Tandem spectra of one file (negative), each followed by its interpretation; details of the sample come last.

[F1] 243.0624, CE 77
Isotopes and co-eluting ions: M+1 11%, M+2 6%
59.0134 <0.03>, 60.0798 <0.02>, 71.0137 <0.04>, 72.1005 <0.03>, 78.9588 <0.06>, 79.9572 <0.12>, 80.9651 <0.14>, 85.0293 <0.03>, 96.0091 <0.18> [C4H2NO2-], 113.0356 <1.00> [C4H5N2O2-], 114.0387 <0.07>, 128.0351 <0.17> [C5H6NO3-], 152.1628 <0.02>, 155.9048 <0.02>, 178.1262 <0.02>, 216.2141 <0.03>, 239.1412 <0.03>
Ion formula C9H11N2O6-; adduct and structure open. Another ion of the same compound would help confirm this. Elutes at 17.1 min.

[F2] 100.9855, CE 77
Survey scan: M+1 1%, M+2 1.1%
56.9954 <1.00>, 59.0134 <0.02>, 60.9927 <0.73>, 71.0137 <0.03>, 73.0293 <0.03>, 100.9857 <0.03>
No confident match or formula. Elutes at 17.2 min.

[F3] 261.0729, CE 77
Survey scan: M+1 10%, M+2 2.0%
59.0134 <0.03>, 60.9927 <0.26>, 70.0294 <0.03>, 71.0135 <0.03>, 72.9695 <0.07>, 78.9587 <0.03>, 79.9571 <0.04>, 80.9651 <0.05>, 96.0090 <0.21> [C4H2NO2-], 96.9599 <0.06>, 99.0087 <0.05>, 102.0559 <0.31> [C4H8NO2-], 112.0403 <0.04>, 113.0355 <1.00> [C4H5N2O2-], 114.0390 <0.04>, 116.9596 <0.05>, 128.0352 <0.51> [C5H6NO3-], 129.0386 <0.03>, 144.0300 <0.02>, 146.0457 <0.31> [C5H8NO4-], 201.1246 <0.03>, 204.9127 <0.04>
Level 3: C9H14N2O7 | [M-H]- | Asp-Glu or isomer | C(=O)(NC(CCC(=O)O)C(=O)O)C(N)CC(=O)O. (Organic acids and derivatives > Carboxylic acids and derivatives). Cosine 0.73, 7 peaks. Elutes at 17.2 min.

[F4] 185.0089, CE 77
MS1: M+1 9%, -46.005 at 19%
56.9952 <0.03>, 59.9849 <0.04>, 60.9926 <0.06> [CHO3-], 67.0186 <0.08> [C4H3O-], 69.0343 <1.00> [C4H5O-], 70.0293 <0.02>, 70.0376 <0.05>, 71.0135 <0.02>, 78.9585 <0.03>, 79.9572 <0.07>, 80.9649 <0.03>, 82.9605 <0.02>, 83.0504 <0.02>, 92.0639 <0.03>, 96.0090 <0.03>, 97.0293 <0.04> [C5H5O2-], 113.0243 <0.03>, 127.0507 <0.04>
Ion formula C7H5O6-; adduct and structure open. Elutes at 17.3 min.

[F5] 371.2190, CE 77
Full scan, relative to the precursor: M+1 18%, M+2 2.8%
71.0136 <0.09> [C3H3O2-], 78.9589 <0.16>, 79.9572 <0.26>, 80.9649 <0.19>, 81.0345 <0.36> [C5H5O-], 83.0500 <1.00> [C5H7O-], 92.0648 <0.15>, 96.0090 <0.37> [C4H2NO2-], 98.0246 <0.07> [C4H4NO2-], 100.0767 <0.27> [C5H10NO-], 102.0557 <0.19> [C4H8NO2-], 111.0086 <0.18> [C5H3O3-], 127.0513 <0.23> [C5H7N2O2-], 128.0352 <0.62> [C5H6NO3-], 138.0551 <0.08> [C7H8NO2-], 146.0458 <0.17> [C5H8NO4-], 199.1814 <0.17> [C11H23N2O-], 225.1604 <0.20> [C12H21N2O2-], 243.1710 <0.52> [C12H23N2O3-], 244.1750 <0.08>, 353.2061 <0.15>, 371.2188 <0.25> [C18H31N2O6- precursor]
Ion C18H31N2O6-, likely [M-H]- of C18H32N2O6; structure open. Elutes at 17.4 min.
Candidates for C18H32N2O6 [M-H]-, with the chance of each: O=C(O)CCCCC(=O)NCCCCCCNC(=O)CCCCC(=O)O, p=51% | not listed, p=49%

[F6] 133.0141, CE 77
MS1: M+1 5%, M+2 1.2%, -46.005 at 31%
59.0134 <0.04>, 69.8982 <0.03>, 71.0135 <0.86> [C3H3O2-], 72.0171 <0.04>, 72.9929 <0.19> [C2HO3-], 75.0084 <0.09> [C2H3O3-], 79.9570 <0.16>, 87.0087 <0.05> [C3H3O3-], 88.0402 <0.09>, 89.0242 <0.13> [C3H5O3-], 90.9712 <0.17>, 92.0658 <0.04>, 97.9312 <0.03>, 115.0036 <1.00> [C4H3O4-], 116.0067 <0.05>, 122.8650 <0.04>, 133.0140 <0.34> [C4H5O5- precursor]
Ion formula C4H5O5-; adduct and structure open. Elutes at 17.4 min.

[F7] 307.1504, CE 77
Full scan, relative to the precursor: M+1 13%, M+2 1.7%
59.0135 <0.08> [C2H3O2-], 71.0135 <0.16> [C3H3O2-], 73.0292 <0.09> [C3H5O2-], 80.9650 <0.11>, 85.0293 <0.12> [C4H5O2-], 126.0559 <0.21> [C6H8NO2-], 127.0874 <0.11> [C6H11N2O-], 128.0717 <0.24> [C6H10NO2-], 145.0981 <0.73> [C6H13N2O2-], 157.0979 <0.16> [C7H13N2O2-], 161.0455 <0.14> [C6H9O5-], 165.0553 <0.08> [C9H9O3-], 171.1136 <0.46> [C8H15N2O2-], 187.1088 <0.08> [C8H15N2O3-], 197.1294 <0.98> [C10H17N2O2-], 198.1328 <0.13>, 209.1291 <0.18> [C11H17N2O2-], 245.1503 <0.29> [C11H21N2O4-], 263.1609 <0.18> [C11H23N2O5-], 289.1404 <1.00> [C12H21N2O6-], 290.1444 <0.18>, 307.1509 <0.16> [C12H23N2O7- precursor]
Ion C12H23N2O7-, likely [M-H]- of C12H24N2O7; structure open. Elutes at 17.4 min.

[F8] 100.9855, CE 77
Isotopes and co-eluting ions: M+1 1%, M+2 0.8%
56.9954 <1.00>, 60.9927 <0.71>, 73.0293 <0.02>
Not annotated. Elutes at 17.5 min.

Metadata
Source given for the study: Mus musculus
Acquired on: Thermo Q Exactive Orbitrap
Study design: Germ-free NOD mice were colonized with stool microbiota from human trial participants who did or did not respond to short-chain fatty acid biotherapy. Stool metabolomes of the pups were compared between mice receiving responder and non-responder microbiota.
This injection: material: Feces; chromatography: HILIC; Merck SeQuant ZIC-pHILIC (150 x 2.1mm,5um)
Study: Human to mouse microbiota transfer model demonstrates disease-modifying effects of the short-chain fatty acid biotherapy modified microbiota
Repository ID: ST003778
